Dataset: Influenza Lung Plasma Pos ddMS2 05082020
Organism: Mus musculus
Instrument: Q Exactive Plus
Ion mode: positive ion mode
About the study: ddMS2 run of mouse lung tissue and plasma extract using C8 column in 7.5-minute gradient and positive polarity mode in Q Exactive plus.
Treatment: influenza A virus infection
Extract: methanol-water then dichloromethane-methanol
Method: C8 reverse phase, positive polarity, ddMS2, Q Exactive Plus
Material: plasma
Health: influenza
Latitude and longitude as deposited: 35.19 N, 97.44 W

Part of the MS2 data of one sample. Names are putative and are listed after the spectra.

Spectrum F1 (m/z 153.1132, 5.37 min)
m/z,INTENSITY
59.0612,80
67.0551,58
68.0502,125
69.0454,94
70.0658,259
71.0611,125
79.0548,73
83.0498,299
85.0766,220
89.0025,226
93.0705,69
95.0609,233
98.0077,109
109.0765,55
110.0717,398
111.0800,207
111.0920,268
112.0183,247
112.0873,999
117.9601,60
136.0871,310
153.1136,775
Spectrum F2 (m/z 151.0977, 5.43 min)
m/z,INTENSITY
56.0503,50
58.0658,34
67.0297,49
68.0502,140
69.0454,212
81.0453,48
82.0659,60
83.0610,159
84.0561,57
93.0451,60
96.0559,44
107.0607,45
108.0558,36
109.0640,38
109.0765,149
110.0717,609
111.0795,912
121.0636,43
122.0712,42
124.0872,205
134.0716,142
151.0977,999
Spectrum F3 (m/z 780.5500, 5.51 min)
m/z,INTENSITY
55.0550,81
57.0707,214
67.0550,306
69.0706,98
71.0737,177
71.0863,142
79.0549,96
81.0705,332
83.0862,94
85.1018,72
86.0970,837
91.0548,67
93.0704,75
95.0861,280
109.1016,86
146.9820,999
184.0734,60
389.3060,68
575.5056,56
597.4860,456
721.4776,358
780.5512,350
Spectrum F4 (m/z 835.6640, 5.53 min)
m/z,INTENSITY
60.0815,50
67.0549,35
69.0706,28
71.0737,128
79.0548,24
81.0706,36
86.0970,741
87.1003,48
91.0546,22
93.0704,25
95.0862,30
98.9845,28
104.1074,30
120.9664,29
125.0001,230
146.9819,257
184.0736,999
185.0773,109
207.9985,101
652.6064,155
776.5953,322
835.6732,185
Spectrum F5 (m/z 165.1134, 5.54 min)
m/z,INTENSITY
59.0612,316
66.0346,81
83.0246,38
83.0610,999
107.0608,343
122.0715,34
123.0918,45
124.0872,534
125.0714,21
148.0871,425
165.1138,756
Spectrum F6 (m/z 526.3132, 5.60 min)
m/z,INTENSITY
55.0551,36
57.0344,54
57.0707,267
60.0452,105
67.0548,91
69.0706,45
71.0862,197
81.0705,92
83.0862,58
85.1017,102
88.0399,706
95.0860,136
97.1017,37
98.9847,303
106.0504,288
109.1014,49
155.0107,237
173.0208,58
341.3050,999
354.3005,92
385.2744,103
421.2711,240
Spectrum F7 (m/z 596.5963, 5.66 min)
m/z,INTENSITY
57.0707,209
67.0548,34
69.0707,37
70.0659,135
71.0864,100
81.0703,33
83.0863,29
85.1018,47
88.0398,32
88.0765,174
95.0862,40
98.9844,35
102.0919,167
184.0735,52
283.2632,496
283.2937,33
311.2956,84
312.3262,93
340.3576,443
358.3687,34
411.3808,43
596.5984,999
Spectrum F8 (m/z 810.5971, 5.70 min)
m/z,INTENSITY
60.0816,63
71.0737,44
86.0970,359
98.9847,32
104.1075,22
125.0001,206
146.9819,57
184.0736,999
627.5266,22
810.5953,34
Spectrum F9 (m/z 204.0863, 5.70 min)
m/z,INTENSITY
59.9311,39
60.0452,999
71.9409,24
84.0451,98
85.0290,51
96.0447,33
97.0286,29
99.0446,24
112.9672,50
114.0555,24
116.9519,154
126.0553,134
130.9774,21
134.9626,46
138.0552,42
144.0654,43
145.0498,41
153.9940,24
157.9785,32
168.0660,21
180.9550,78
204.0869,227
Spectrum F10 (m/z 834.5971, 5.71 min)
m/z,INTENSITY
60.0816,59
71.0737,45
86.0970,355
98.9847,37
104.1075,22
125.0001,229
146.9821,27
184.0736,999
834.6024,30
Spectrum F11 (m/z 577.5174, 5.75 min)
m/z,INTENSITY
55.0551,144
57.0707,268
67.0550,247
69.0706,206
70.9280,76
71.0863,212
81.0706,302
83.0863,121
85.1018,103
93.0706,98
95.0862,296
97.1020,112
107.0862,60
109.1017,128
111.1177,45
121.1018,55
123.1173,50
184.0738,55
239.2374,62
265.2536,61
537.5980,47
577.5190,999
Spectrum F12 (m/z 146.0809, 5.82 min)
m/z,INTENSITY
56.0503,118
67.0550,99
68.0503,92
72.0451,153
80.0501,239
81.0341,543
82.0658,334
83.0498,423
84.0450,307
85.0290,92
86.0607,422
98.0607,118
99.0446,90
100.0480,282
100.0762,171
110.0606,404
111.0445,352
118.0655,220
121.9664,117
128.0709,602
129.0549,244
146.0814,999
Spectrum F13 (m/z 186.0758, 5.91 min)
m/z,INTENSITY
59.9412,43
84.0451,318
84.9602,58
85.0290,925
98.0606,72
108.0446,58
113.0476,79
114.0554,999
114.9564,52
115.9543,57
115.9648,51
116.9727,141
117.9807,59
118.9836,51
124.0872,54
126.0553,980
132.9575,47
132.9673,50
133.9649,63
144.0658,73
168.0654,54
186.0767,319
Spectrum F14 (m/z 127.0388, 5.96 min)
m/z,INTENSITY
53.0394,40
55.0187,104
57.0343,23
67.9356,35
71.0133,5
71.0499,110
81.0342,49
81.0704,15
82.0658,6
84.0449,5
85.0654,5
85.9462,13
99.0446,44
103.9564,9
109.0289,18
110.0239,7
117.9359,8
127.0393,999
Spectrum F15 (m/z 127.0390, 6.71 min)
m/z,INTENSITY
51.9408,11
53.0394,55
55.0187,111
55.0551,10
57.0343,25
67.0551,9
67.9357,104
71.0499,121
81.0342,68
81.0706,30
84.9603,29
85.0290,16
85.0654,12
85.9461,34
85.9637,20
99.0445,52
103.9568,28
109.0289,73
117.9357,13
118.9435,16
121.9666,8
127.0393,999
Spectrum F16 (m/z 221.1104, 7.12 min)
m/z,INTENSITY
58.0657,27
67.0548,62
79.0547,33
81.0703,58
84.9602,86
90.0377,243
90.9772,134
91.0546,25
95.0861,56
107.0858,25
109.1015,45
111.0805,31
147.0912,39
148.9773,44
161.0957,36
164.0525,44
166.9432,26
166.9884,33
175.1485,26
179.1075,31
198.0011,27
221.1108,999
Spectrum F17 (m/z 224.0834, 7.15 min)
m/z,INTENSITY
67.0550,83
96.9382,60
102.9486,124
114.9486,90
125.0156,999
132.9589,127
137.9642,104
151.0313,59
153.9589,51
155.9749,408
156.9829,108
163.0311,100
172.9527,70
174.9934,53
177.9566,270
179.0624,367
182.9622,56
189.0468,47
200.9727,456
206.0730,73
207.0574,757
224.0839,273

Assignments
F1 (153.1132): The ion is C7H13N4+.
Peaks: 59.0612: C2H7N2+ loss of C5H6N2; 67.0551: C5H7+ loss of C2H6N4; 68.0502: C4H6N+ loss of C3H7N3; 69.0454: C3H5N2+ loss of C4H8N2; 70.0658: C4H8N+ loss of C3H5N3; 71.0611: C3H7N2+ loss of C4H6N2; 85.0766: C4H9N2+ loss of C3H4N2; 95.0609: C5H7N2+ loss of C2H6N2; 109.0765: C6H9N2+ loss of CH4N2; 110.0717: C5H8N3+ loss of C2H5N; 111.0920: C6H11N2+ loss of CH2N2; 112.0873: C5H10N3+ loss of C2H3N; 136.0871: C7H10N3+ loss of NH3; 153.1136: C7H13N4+ (precursor)
F2 (151.0977): The ion is C7H11N4+. Estimated probability 0.99.
Peaks: 56.0503: C3H6N+ loss of C4H5N3; 67.0297: C3H3N2+ loss of C4H8N2; 68.0502: C4H6N+ loss of C3H5N3; 69.0454: C3H5N2+ loss of C4H6N2; 81.0453: C4H5N2+ loss of C3H6N2; 82.0659: C5H8N+ loss of C2H3N3; 83.0610: C4H7N2+ loss of C3H4N2; 84.0561: C3H6N3+ loss of C4H5N; 93.0451: C5H5N2+ loss of C2H6N2; 96.0559: C4H6N3+ loss of C3H5N; 107.0607: C6H7N2+ loss of CH4N2; 109.0765: C6H9N2+ loss of CH2N2; 110.0717: C5H8N3+ loss of C2H3N; 122.0712: C6H8N3+ loss of CH3N; 124.0872: C6H10N3+ loss of HCN; 134.0716: C7H8N3+ loss of NH3; 151.0977: C7H11N4+ (precursor)
F3 (780.5500): The ion is C42H80NNaO8P+.
Peaks: 55.0550: C4H7+; 57.0707: C4H9+; 67.0550: C5H7+; 69.0706: C5H9+; 71.0863: C5H11+; 79.0549: C6H7+; 81.0705: C6H9+; 83.0862: C6H11+; 85.1018: C6H13+; 86.0970: C5H12N+; 91.0548: C7H7+; 93.0704: C7H9+; 95.0861: C7H11+; 109.1016: C8H13+; 146.9820: C2H5NaO4P+; 721.4776: C39H71NaO8P+ loss of C3H9N; 780.5512: C42H80NNaO8P+ (precursor)
F4 (835.6640): The ion is C47H93N2NaO6P+. Estimated probability 0.92.
Peaks: 60.0815: C3H10N+; 86.0970: C5H12N+; 146.9819: C2H5NaO4P+; 207.9985: C3H8NNaO6P+; 652.6064: C44H78NO2+; 776.5953: C44H84NNaO6P+ loss of C3H9N; 835.6732: C47H93N2NaO6P+ (precursor)
F5 (165.1134): The ion is C8H13N4+. Estimated probability 1.00.
Peaks: 59.0612: C2H7N2+; 66.0346: C4H4N+ loss of C4H9N3; 83.0610: C4H7N2+ loss of C4H6N2; 107.0608: C6H7N2+ loss of C2H6N2; 123.0918: C7H11N2+ loss of CH2N2; 124.0872: C6H10N3+ loss of C2H3N; 148.0871: C8H10N3+ loss of NH3; 165.1138: C8H13N4+ (precursor)
F6 (526.3132): Lipid LPS 18:0 (C24H48NO9P, [M+H]+); chains and positions are not fixed. Estimated probability 0.95.
Peaks: 57.0344: C3H5O+; 57.0707: C4H9+; 60.0452: C2H6NO+; 67.0548: C5H7+; 69.0706: C5H9+; 71.0862: C5H11+; 81.0705: C6H9+; 83.0862: C6H11+; 85.1017: C6H13+; 88.0399: C3H6NO2+; 95.0860: C7H11+; 98.9847: H4O4P+; 106.0504: C3H8NO3+; 109.1014: C8H13+; 155.0107: C3H8O5P+; 173.0208: C3H10O6P+; 341.3050: C21H41O3+; 354.3005: C21H40NO3+; 385.2744: C18H42O6P+
F7 (596.5963): The ion is C38H78NO3+. Estimated probability 1.00.
Peaks: 57.0707: C4H9+; 67.0548: C5H7+; 69.0707: C5H9+; 71.0864: C5H11+; 81.0703: C6H9+; 83.0863: C6H11+; 85.1018: C6H13+; 95.0862: C7H11+; 283.2632: C18H35O2+; 311.2956: C20H39O2+; 312.3262: C20H42NO+; 340.3576: C22H46NO+; 358.3687: C22H48NO2+; 596.5984: C38H78NO3+ (precursor)
F8 (810.5971): Ion C46H85NO8P+, likely [M+H]+ of C46H84NO8P; structure open.
Peaks: 60.0816: C3H10N+; 86.0970: C5H12N+; 125.0001: C2H6O4P+; 184.0736: C5H15NO4P+; 810.5953: C46H85NO8P+ (precursor)
F9 (204.0863): The ion is C8H14NO5+.
Peaks: 60.0452: C2H6NO+; 84.0451: C4H6NO+; 85.0290: C4H5O2+; 126.0553: C6H8NO2+ loss of C2H6O3; 138.0552: C7H8NO2+ loss of CH6O3; 144.0654: C6H10NO3+ loss of C2H4O2; 145.0498: C6H9O4+ loss of C2H5NO; 204.0869: C8H14NO5+ (precursor)
F10 (834.5971): Lipid PC 40:6 (C48H84NO8P, [M+H]+); chains and positions are not fixed. Estimated probability 0.99.
Peaks: 60.0816: C3H10N+; 86.0970: C5H12N+; 125.0001: C2H6O4P+; 184.0736: C5H15NO4P+; 834.6024: C48H85NO8P+ (precursor)
F11 (577.5174): Best ion formula, uncertain: C37H69O4+.
Peaks: 55.0551: C4H7+; 57.0707: C4H9+; 67.0550: C5H7+; 69.0706: C5H9+; 71.0863: C5H11+; 81.0706: C6H9+; 83.0863: C6H11+; 85.1018: C6H13+; 93.0706: C7H9+; 95.0862: C7H11+; 97.1020: C7H13+; 107.0862: C8H11+; 109.1017: C8H13+; 111.1177: C8H15+; 121.1018: C9H13+; 123.1173: C9H15+; 184.0738: C9H12O4+•; 239.2374: C16H31O+; 265.2536: C18H33O+; 577.5190: C37H69O4+ (precursor)
F12 (146.0809): The ion is C6H12NO3+.
Peaks: 56.0503: C3H6N+ loss of C3H6O3; 67.0550: C5H7+ loss of CH5NO3; 68.0503: C4H6N+ loss of C2H6O3; 72.0451: C3H6NO+ loss of C3H6O2; 80.0501: C5H6N+ loss of CH6O3; 81.0341: C5H5O+ loss of CH7NO2; 82.0658: C5H8N+ loss of CH2O2 + H2O; 83.0498: C5H7O+ loss of CH5NO2; 84.0450: C4H6NO+ loss of C2H6O2; 85.0290: C4H5O2+ loss of C2H7NO; 86.0607: C4H8NO+ loss of C2H4O2; 98.0607: C5H8NO+ loss of CH4O2; 99.0446: C5H7O2+ loss of CH5NO; 100.0762: C5H10NO+ loss of CH2O2; 110.0606: C6H8NO+ loss of 2 H2O; 111.0445: C6H7O2+ loss of H2O + NH3; 128.0709: C6H10NO2+ loss of H2O; 129.0549: C6H9O3+ loss of NH3; 146.0814: C6H12NO3+ (precursor)
F13 (186.0758): The ion is C8H12NO4+. Estimated probability 0.97.
Peaks: 84.0451: C4H6NO+; 85.0290: C4H5O2+; 98.0606: C5H8NO+ loss of C3H4O3; 108.0446: C6H6NO+ loss of C2H6O3; 114.0554: C5H8NO2+ loss of C3H4O2; 126.0553: C6H8NO2+ loss of C2H4O2; 144.0658: C6H10NO3+ loss of C2H2O; 168.0654: C8H10NO3+ loss of H2O; 186.0767: C8H12NO4+ (precursor)
F14 (127.0388): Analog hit: 4-Hydroxy-2,5-Dimethylfuran-3(2h)-One | CC1=C(O)C(=O)C(C)O1 | [M+H]+ | delta -2.0157 | -H2. Ion C6H7O3+, neutral C6H6O3. Treat the relationship as a lead only.
Peaks: 53.0394: C4H5+ loss of C2H2O3; 55.0187: C3H3O+ loss of C3H4O2; 57.0343: C3H5O+ loss of C3H2O2; 71.0499: C4H7O+ loss of C2O2; 81.0342: C5H5O+ loss of CH2O2; 99.0446: C5H7O2+ loss of CO; 109.0289: C6H5O2+ loss of H2O; 127.0393: C6H7O3+ (precursor)
F15 (127.0390): The ion is C6H7O3+. Estimated probability 1.00.
Peaks: 53.0394: C4H5+ loss of C2H2O3; 55.0187: C3H3O+ loss of C3H4O2; 55.0551: C4H7+ loss of C2O3; 57.0343: C3H5O+ loss of C3H2O2; 71.0499: C4H7O+ loss of C2O2; 81.0342: C5H5O+ loss of CH2O2; 85.0290: C4H5O2+ loss of C2H2O; 99.0445: C5H7O2+ loss of CO; 109.0289: C6H5O2+ loss of H2O; 127.0393: C6H7O3+ (precursor)
F16 (221.1104): Xylazine, Cc1cccc(C)c1NC1=NCCCS1 or a close isomer (C12H16N2S, [M+H]+). Class: Benzene and substituted derivatives. Estimated probability 0.97.
Peaks: 58.0657: C3H8N+; 67.0548: C5H7+; 79.0547: C6H7+; 81.0703: C6H9+; 90.0377: C3H8NS+; 91.0546: C7H7+; 95.0861: C7H11+; 107.0858: C8H11+; 109.1015: C8H13+; 221.1108: C12H17N2S+ (precursor)
Structure candidates for C12H16N2S [M+H]+, most likely first: 0.37 Xylazine, Cc1cccc(C)c1NC1=NCCCS1; 0.63 something else
F17 (224.0834): The ion is C12H15ClNO+.
Peaks: 67.0550: C5H7+; 125.0156: C7H6Cl+ loss of C5H9NO; 151.0313: C9H8Cl+ loss of C3H7NO; 163.0311: C10H8Cl+ loss of C2H7NO; 179.0624: C11H12Cl+ loss of CH3NO; 189.0468: C12H10Cl+ loss of H2O + NH3; 206.0730: C12H13ClN+ loss of H2O; 207.0574: C12H12ClO+ loss of NH3; 224.0839: C12H15ClNO+ (precursor)
